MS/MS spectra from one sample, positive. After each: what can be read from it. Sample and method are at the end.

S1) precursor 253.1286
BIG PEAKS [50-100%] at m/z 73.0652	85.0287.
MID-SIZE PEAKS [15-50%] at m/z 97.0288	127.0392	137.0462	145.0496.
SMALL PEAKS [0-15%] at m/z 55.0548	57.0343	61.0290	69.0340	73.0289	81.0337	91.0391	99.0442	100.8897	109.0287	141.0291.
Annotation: Likely formula C10H20O7 ([M+H]+, ion C10H21O7+). (p = 0.98). It comes off at 63 s.
Peak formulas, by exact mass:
55.0548 C4H7+ (C6H14O7 lost)
61.0290 C2H5O2+ (C8H16O5 lost)
69.0340 C4H5O+ (C6H16O6 lost)
73.0652 C4H9O+ (C6H12O6 lost)
81.0337 C5H5O+ (C5H16O6 lost)
85.0287 C4H5O2+ (C6H16O5 lost)
91.0391 C3H7O3+ (C7H14O4 lost)
97.0288 C5H5O2+ (C5H16O5 lost)
99.0442 C5H7O2+ (C5H14O5 lost)
109.0287 C6H5O2+ (C4H16O5 lost)
127.0392 C6H7O3+ (C4H14O4 lost)

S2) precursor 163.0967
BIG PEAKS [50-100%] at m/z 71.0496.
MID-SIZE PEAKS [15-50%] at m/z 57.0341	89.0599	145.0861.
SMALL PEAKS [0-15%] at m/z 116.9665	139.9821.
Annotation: Ion formula C7H15O4+; adduct and structure open. (p = 1.00). It comes off at 113 s.
Peak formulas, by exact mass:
57.0341 C3H5O+ (C4H10O3 lost)
71.0496 C4H7O+ (C3H8O3 lost)
89.0599 C4H9O2+ (C3H6O2 lost)
145.0861 C7H13O3+ (H2O lost)

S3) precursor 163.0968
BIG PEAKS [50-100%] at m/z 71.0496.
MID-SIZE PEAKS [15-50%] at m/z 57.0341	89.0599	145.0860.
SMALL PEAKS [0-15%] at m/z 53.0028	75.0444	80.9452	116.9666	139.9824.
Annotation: Ion formula C7H15O4+; adduct and structure open. (p = 1.00). It comes off at 143 s.
Peak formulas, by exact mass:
57.0341 C3H5O+ (C4H10O3 lost)
71.0496 C4H7O+ (C3H8O3 lost)
89.0599 C4H9O2+ (C3H6O2 lost)
145.0860 C7H13O3+ (H2O lost)

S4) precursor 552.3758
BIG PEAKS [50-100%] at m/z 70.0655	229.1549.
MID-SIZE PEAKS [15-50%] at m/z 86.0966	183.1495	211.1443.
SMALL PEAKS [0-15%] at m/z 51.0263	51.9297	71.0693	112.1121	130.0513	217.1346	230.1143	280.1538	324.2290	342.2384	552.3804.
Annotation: Likely formula C28H49N5O6 ([M+H]+, ion C28H50N5O6+). (p = 0.92). It comes off at 355 s.
Peak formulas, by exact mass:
70.0655 C4H8N+
86.0966 C5H12N+
183.1495 C10H19N2O+
211.1443 C11H19N2O2+
229.1549 C11H21N2O3+
230.1143 C9H16N3O4+
324.2290 C17H30N3O3+
342.2384 C17H32N3O4+
552.3804 precursor
Ranked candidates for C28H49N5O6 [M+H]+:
CC(C)CC(N)C(=O)N1CCCC1C(=O)NC(CC(C)C)C(=O)N1CCCC1C(=O)NC(CC(C)C)C(=O)O 23%
CCC(C)C(N)C(=O)N1CCCC1C(=O)NC(C(=O)N1CCCC1C(=O)NC(C(=O)O)C(C)CC)C(C)CC (in silico) 8%
other 69%

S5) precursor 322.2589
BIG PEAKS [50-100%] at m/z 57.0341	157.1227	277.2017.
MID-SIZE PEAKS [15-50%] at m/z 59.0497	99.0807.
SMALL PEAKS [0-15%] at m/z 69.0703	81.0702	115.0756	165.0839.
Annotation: Formula only (level 4): ion C16H36NO5+; adduct uncertain. It comes off at 408 s.
Peak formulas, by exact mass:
57.0341 C3H5O+
59.0497 C3H7O+
69.0703 C5H9+
81.0702 C6H9+
99.0807 C6H11O+
115.0756 C6H11O2+
157.1227 C9H17O2+ (C7H19NO3 lost)
277.2017 C14H29O5+ (C2H7N lost)

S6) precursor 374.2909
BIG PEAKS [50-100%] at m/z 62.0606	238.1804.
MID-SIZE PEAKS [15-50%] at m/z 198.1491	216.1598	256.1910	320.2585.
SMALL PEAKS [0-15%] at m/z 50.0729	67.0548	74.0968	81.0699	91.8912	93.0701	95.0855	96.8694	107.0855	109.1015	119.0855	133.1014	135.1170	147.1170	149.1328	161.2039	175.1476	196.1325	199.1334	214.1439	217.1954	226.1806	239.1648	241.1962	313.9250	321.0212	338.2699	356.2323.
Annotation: Likely formula C20H39NO5 ([M+H]+, ion C20H40NO5+). (p = 0.97). It comes off at 430 s.
Peak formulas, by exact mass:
62.0606 C2H8NO+
67.0548 C5H7+
74.0968 C4H12N+
81.0699 C6H9+
93.0701 C7H9+
95.0855 C7H11+
109.1015 C8H13+
119.0855 C9H11+
133.1014 C10H13+
149.1328 C11H17+
175.1476 C13H19+ (C7H21NO5 lost)
196.1325 C11H18NO2+ (C9H22O3 lost)
198.1491 C11H20NO2+ (C9H20O3 lost)
199.1334 C11H19O3+ (C9H21NO2 lost)
214.1439 C11H20NO3+ (C9H20O2 lost)
216.1598 C11H22NO3+ (C9H18O2 lost)
226.1806 C13H24NO2+ (C7H16O3 lost)
241.1962 C18H25+ (C2H15NO5 lost)
256.1910 C14H26NO3+ (C6H14O2 lost)
320.2585 C20H34NO2+ (3 H2O lost)
338.2699 C20H36NO3+ (2 H2O lost)

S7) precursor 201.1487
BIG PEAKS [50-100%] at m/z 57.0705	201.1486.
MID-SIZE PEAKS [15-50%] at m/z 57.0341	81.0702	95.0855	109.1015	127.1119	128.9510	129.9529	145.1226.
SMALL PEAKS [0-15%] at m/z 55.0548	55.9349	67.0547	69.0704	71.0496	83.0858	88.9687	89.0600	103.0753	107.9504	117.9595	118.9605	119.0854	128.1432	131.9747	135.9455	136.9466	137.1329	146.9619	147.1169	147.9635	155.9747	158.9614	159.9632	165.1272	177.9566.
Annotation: Ion formula C11H21O3+; adduct and structure open. (p = 1.00). It comes off at 476 s.
Peak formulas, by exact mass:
57.0341 C3H5O+ (C8H16O2 lost)
57.0705 C4H9+ (C7H12O3 lost)
67.0547 C5H7+ (C6H14O3 lost)
71.0496 C4H7O+ (C7H14O2 lost)
81.0702 C6H9+ (C5H12O3 lost)
95.0855 C7H11+ (C4H10O3 lost)
103.0753 C5H11O2+ (C6H10O lost)
109.1015 C8H13+ (C3H8O3 lost)
127.1119 C8H15O+ (C3H6O2 lost)
137.1329 C10H17+ (CH2O2 + H2O lost)
145.1226 C8H17O2+ (C3H4O lost)
147.1169 C11H15+ (3 H2O lost)
201.1486 precursor

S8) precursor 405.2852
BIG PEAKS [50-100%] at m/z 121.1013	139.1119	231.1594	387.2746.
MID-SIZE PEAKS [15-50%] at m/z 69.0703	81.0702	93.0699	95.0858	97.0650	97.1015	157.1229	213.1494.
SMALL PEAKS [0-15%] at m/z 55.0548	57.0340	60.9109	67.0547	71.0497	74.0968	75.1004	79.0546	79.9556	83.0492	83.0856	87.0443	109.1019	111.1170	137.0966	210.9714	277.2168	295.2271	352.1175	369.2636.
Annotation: Likely formula C21H40O7 ([M+H]+, ion C21H41O7+). (p = 0.94). It comes off at 539 s.
Peak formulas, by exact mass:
55.0548 C4H7+
57.0340 C3H5O+
67.0547 C5H7+
69.0703 C5H9+
79.0546 C6H7+
81.0702 C6H9+
83.0492 C5H7O+
93.0699 C7H9+
95.0858 C7H11+
97.0650 C6H9O+
97.1015 C7H13+
111.1170 C8H15+
121.1013 C9H13+
137.0966 C9H13O+
139.1119 C9H15O+
157.1229 C9H17O2+
213.1494 C12H21O3+ (C9H20O4 lost)
231.1594 C12H23O4+ (C9H18O3 lost)
277.2168 C18H29O2+ (C3H12O5 lost)
295.2271 C18H31O3+ (C3H10O4 lost)
369.2636 C21H37O5+ (2 H2O lost)
387.2746 C21H39O6+ (H2O lost)

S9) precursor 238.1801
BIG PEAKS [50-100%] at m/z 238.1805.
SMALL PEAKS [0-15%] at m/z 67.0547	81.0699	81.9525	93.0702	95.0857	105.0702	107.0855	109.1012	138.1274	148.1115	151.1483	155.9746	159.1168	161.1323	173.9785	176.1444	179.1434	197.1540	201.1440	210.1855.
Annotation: Ion formula C14H24NO2+; adduct and structure open. (p = 0.91). It comes off at 550 s.
Peak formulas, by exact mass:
67.0547 C5H7+ (C9H17NO2 lost)
81.0699 C6H9+ (C8H15NO2 lost)
93.0702 C7H9+ (C7H15NO2 lost)
95.0857 C7H11+ (C7H13NO2 lost)
105.0702 C8H9+ (C6H15NO2 lost)
107.0855 C8H11+ (C6H13NO2 lost)
109.1012 C8H13+ (C6H11NO2 lost)
138.1274 C9H16N+ (C5H8O2 lost)
148.1115 C10H14N+ (C4H10O2 lost)
151.1483 C11H19+ (C3H5NO2 lost)
159.1168 C12H15+ (C2H9NO2 lost)
161.1323 C12H17+ (C2H7NO2 lost)
176.1444 C12H18N+ (C2H6O2 lost)
179.1434 C12H19O+ (C2H5NO lost)
197.1540 C12H21O2+ (C2H3N lost)
210.1855 C13H24NO+ (CO lost)
238.1805 precursor

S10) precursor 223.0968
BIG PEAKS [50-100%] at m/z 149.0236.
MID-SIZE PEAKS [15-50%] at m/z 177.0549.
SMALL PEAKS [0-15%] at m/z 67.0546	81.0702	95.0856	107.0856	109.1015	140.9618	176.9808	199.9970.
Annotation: Best structure, with high confidence: Diethyl phthalate, CCOC(=O)c1ccccc1C(=O)OCC (C12H14O4, [M+H]+). (p = 0.93). It comes off at 551 s.
Peak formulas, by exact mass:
81.0702 C6H9+ (C6H6O4 lost)
95.0856 C7H11+ (C5H4O4 lost)
149.0236 C8H5O3+ (C4H10O lost)
177.0549 C10H9O3+ (C2H6O lost)
Ranked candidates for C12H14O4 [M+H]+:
Diethyl phthalate, CCOC(=O)c1ccccc1C(=O)OCC 93%
other 7%

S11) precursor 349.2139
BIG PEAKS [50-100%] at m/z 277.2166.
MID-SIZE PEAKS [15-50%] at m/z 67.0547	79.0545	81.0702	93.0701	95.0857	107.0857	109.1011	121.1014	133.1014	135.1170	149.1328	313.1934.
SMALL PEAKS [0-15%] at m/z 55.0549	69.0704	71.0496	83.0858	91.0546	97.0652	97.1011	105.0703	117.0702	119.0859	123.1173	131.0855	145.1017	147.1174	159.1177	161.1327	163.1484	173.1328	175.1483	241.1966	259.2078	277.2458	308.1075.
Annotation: Best formula C18H33ClO4 as [M+H]+; not identified further. It comes off at 592 s.
Peak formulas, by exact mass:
55.0549 C4H7+
67.0547 C5H7+
69.0704 C5H9+
71.0496 C4H7O+
79.0545 C6H7+
81.0702 C6H9+
83.0858 C6H11+
91.0546 C7H7+
93.0701 C7H9+
95.0857 C7H11+
97.0652 C6H9O+
97.1011 C7H13+
105.0703 C8H9+
107.0857 C8H11+
109.1011 C8H13+
117.0702 C9H9+
119.0859 C9H11+
121.1014 C9H13+
123.1173 C9H15+
131.0855 C10H11+
133.1014 C10H13+
135.1170 C10H15+
145.1017 C11H13+
147.1174 C11H15+
149.1328 C11H17+
159.1177 C12H15+ (C6H19ClO4 lost)
161.1327 C12H17+ (C6H17ClO4 lost)
163.1484 C12H19+ (C6H15ClO4 lost)
173.1328 C13H17+ (C5H17ClO4 lost)
175.1483 C13H19+ (C5H15ClO4 lost)
277.2166 C18H29O2+ (H5ClO2 lost)
313.1934 C18H30ClO2+ (2 H2O lost)

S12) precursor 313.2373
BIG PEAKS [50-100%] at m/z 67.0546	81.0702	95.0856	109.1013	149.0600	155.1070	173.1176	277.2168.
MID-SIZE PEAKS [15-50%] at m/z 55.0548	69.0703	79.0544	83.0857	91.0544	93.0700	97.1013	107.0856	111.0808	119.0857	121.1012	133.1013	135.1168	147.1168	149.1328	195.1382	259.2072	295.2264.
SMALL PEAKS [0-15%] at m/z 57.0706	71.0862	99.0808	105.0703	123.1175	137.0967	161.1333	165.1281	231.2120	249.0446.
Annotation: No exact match. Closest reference: FA 18:2;O ([M+H-H2O]+ 279.2319), shifted by +34.0055 (+H2O2). Ion formula C18H33O4+. The link is tentative. It comes off at 633 s.
Peak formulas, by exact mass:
55.0548 C4H7+
57.0706 C4H9+
67.0546 C5H7+
69.0703 C5H9+
71.0862 C5H11+
79.0544 C6H7+
81.0702 C6H9+
83.0857 C6H11+
91.0544 C7H7+
93.0700 C7H9+
95.0856 C7H11+
97.1013 C7H13+
99.0808 C6H11O+
105.0703 C8H9+
107.0856 C8H11+
109.1013 C8H13+
111.0808 C7H11O+
119.0857 C9H11+ (C9H22O4 lost)
121.1012 C9H13+ (C9H20O4 lost)
123.1175 C9H15+ (C9H18O4 lost)
133.1013 C10H13+ (C8H20O4 lost)
135.1168 C10H15+ (C8H18O4 lost)
147.1168 C11H15+ (C7H18O4 lost)
149.1328 C11H17+ (C7H16O4 lost)
155.1070 C9H15O2+ (C9H18O2 lost)
161.1333 C12H17+ (C6H16O4 lost)
165.1281 C11H17O+ (C7H16O3 lost)
173.1176 C9H17O3+ (C9H16O lost)
195.1382 C12H19O2+ (C6H14O2 lost)
277.2168 C18H29O2+ (2 H2O lost)
295.2264 C18H31O3+ (H2O lost)

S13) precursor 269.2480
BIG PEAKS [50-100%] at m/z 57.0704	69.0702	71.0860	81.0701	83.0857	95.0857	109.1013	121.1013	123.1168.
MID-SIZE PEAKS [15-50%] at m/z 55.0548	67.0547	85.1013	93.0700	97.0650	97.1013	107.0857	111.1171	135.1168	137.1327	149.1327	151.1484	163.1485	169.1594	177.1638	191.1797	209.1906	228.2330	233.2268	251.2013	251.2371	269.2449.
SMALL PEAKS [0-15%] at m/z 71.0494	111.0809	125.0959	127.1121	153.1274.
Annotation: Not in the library, but it fragments like FA 18:1 offset by -14.0157 = -CH2. Likely C17H32O2, observed as [M+H]+. Most simply one CH2 fewer (demethylated form or lower homolog), position undetermined. The scaffold is a hypothesis. It comes off at 674 s.
Peak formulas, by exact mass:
55.0548 C4H7+
57.0704 C4H9+
67.0547 C5H7+
69.0702 C5H9+
71.0494 C4H7O+ (C13H26O lost)
71.0860 C5H11+ (C12H22O2 lost)
81.0701 C6H9+ (C11H24O2 lost)
83.0857 C6H11+ (C11H22O2 lost)
85.1013 C6H13+ (C11H20O2 lost)
93.0700 C7H9+ (C10H24O2 lost)
95.0857 C7H11+ (C10H22O2 lost)
97.0650 C6H9O+ (C11H24O lost)
97.1013 C7H13+ (C10H20O2 lost)
107.0857 C8H11+ (C9H22O2 lost)
109.1013 C8H13+ (C9H20O2 lost)
111.0809 C7H11O+ (C10H22O lost)
111.1171 C8H15+ (C9H18O2 lost)
121.1013 C9H13+ (C8H20O2 lost)
123.1168 C9H15+ (C8H18O2 lost)
125.0959 C8H13O+ (C9H20O lost)
127.1121 C8H15O+ (C9H18O lost)
135.1168 C10H15+ (C7H18O2 lost)
137.1327 C10H17+ (C7H16O2 lost)
151.1484 C11H19+ (C6H14O2 lost)
153.1274 C10H17O+ (C7H16O lost)
191.1797 C14H23+ (C3H10O2 lost)
233.2268 C17H29+ (2 H2O lost)
251.2371 C17H31O+ (H2O lost)
269.2449 precursor

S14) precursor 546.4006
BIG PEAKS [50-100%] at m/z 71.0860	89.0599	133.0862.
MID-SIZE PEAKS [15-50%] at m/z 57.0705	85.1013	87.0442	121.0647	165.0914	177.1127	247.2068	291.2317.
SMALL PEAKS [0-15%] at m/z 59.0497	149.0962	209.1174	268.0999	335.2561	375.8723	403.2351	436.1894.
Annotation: Likely formula C29H52O8 ([M+NH4]+, ion C29H56NO8+). (p = 0.98). It comes off at 683 s.
Peak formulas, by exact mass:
57.0705 C4H9+
59.0497 C3H7O+
71.0860 C5H11+
85.1013 C6H13+
87.0442 C4H7O2+
121.0647 C8H9O+
149.0962 C10H13O+
165.0914 C10H13O2+
209.1174 C12H17O3+
247.2068 C17H27O+
291.2317 C19H31O2+
Ranked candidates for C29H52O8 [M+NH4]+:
CCCCCCCCCc1ccc(OCCOCCOCCOCCOCCOCCOCCO)cc1 49%
CCCCCCC(C)(C)c1ccc(OCCOCCOCCOCCOCCOCCOCCO)cc1 6%
CCC(C)CCC(CC)c1ccc(OCCOCCOCCOCCOCCOCCOCCO)cc1 5%
CC(C)CCCCCCc1ccc(OCCOCCOCCOCCOCCOCCOCCO)cc1 3%
other 37%

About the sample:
Acquired on: Q Exactive
This injection: material: Burger; extract: methanol-water 1:1; method: reverse phase C18, positive ESI, Q Exactive
Data set: Burger ingredients common human diet
